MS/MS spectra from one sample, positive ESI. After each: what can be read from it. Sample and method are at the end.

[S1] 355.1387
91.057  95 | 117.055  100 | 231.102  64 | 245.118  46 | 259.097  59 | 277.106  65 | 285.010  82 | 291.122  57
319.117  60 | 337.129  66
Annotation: Likely formula C17H22O8 ([M+H]+, ion C17H23O8+). Confidence 0.96. Eluted at 11.3 min.
Fragment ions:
117.055 C5H9O3+
231.102 C14H15O3+
245.118 C15H17O3+
259.097 C15H15O4+ (C2H8O4 lost)
291.122 C16H19O5+ (CH2O2 + H2O lost)
337.129 C17H21O7+ (H2O lost)

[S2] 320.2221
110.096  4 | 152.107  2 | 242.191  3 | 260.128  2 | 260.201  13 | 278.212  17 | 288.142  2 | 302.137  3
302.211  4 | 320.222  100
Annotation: Ion formula C19H30NO3+; adduct and structure open. Confidence 1.00. Eluted at 11.3 min.
Fragment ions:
110.096 C7H12N+
152.107 C9H14NO+
242.191 C17H24N+ (C2H6O3 lost)
260.201 C17H26NO+ (C2H4O2 lost)
278.212 C17H28NO2+ (C2H2O lost)
302.211 C19H28NO2+ (H2O lost)
320.222 precursor

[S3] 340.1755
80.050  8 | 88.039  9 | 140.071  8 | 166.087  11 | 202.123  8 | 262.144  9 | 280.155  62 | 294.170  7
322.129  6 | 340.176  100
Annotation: Likely formula C17H25NO6 ([M+H]+, ion C17H26NO6+). Confidence 0.87. Eluted at 11.3 min.
Fragment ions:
80.050 C5H6N+
88.039 C3H6NO2+
140.071 C7H10NO2+
166.087 C9H12NO2+
202.123 C13H16NO+
262.144 C15H20NO3+ (C2H6O3 lost)
280.155 C15H22NO4+ (C2H4O2 lost)
294.170 C16H24NO4+ (CH2O2 lost)
340.176 precursor

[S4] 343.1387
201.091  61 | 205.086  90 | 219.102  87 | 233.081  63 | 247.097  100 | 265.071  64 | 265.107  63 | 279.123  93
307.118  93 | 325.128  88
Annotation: Likely formula C16H22O8 ([M+H]+, ion C16H23O8+). Confidence 0.96. Eluted at 11.3 min.
Fragment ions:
201.091 C13H13O2+
205.086 C12H13O3+
219.102 C13H15O3+
233.081 C13H13O4+
247.097 C14H15O4+ (C2H8O4 lost)
265.071 C13H13O6+ (C3H10O2 lost)
265.107 C14H17O5+ (C2H6O3 lost)
279.123 C15H19O5+ (CH2O2 + H2O lost)
307.118 C16H19O6+ (2 H2O lost)
325.128 C16H21O7+ (H2O lost)

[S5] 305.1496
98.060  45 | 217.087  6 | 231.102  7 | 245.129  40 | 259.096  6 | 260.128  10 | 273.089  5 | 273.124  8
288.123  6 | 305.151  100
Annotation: Ion formula C16H21N2O4+; adduct and structure open. Confidence 0.98. Eluted at 11.4 min.
Fragment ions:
98.060 C5H8NO+
217.087 C13H13O3+ (C3H8N2O lost)
231.102 C14H15O3+ (C2H6N2O lost)
245.129 C14H17N2O2+ (C2H4O2 lost)
259.096 C15H15O4+ (CH6N2 lost)
260.128 C15H18NO3+ (CH3NO lost)
273.124 C15H17N2O3+ (CH4O lost)
288.123 C16H18NO4+ (NH3 lost)
305.151 precursor

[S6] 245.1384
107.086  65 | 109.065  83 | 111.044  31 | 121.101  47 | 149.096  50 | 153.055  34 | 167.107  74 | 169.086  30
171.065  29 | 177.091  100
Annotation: Likely formula C12H20O5 ([M+H]+, ion C12H21O5+). Confidence 0.94. Eluted at 11.5 min.
Fragment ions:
107.086 C8H11+
109.065 C7H9O+
111.044 C6H7O2+
121.101 C9H13+
149.096 C10H13O+ (C2H8O4 lost)
167.107 C10H15O2+ (C2H6O3 lost)
169.086 C9H13O3+ (C3H8O2 lost)
171.065 C8H11O4+ (C4H10O lost)
177.091 C11H13O2+ (CH8O3 lost)

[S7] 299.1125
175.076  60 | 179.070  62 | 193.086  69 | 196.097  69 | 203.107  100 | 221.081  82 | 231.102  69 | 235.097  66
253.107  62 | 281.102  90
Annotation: Likely formula C14H18O7 ([M+H]+, ion C14H19O7+). Confidence 0.84. Eluted at 11.5 min.
Fragment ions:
175.076 C11H11O2+
179.070 C10H11O3+
193.086 C11H13O3+
203.107 C13H15O2+ (CH4O5 lost)
221.081 C12H13O4+ (C2H6O3 lost)
235.097 C13H15O4+ (CH2O2 + H2O lost)
253.107 C13H17O5+ (CH2O2 lost)
281.102 C14H17O6+ (H2O lost)

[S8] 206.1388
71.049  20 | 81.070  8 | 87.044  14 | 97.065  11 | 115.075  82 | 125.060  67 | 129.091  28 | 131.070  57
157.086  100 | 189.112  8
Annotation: Likely formula C9H16O4 ([M+NH4]+, ion C9H20NO4+). Confidence 0.99. Eluted at 11.5 min.
Fragment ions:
71.049 C4H7O+
81.070 C6H9+
87.044 C4H7O2+
97.065 C6H9O+
115.075 C6H11O2+ (C3H9NO2 lost)
125.060 C7H9O2+ (C2H11NO2 lost)
129.091 C7H13O2+ (C2H7NO2 lost)
131.070 C6H11O3+ (C3H9NO lost)
157.086 C8H13O3+ (CH7NO lost)
189.112 C9H17O4+ (NH3 lost)

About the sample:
Source given for the study: environmental samples
Sample metadata: material: algae extract 45% in marine DOM; method: laboratory 24; extract: PPL solid-phase extraction
Data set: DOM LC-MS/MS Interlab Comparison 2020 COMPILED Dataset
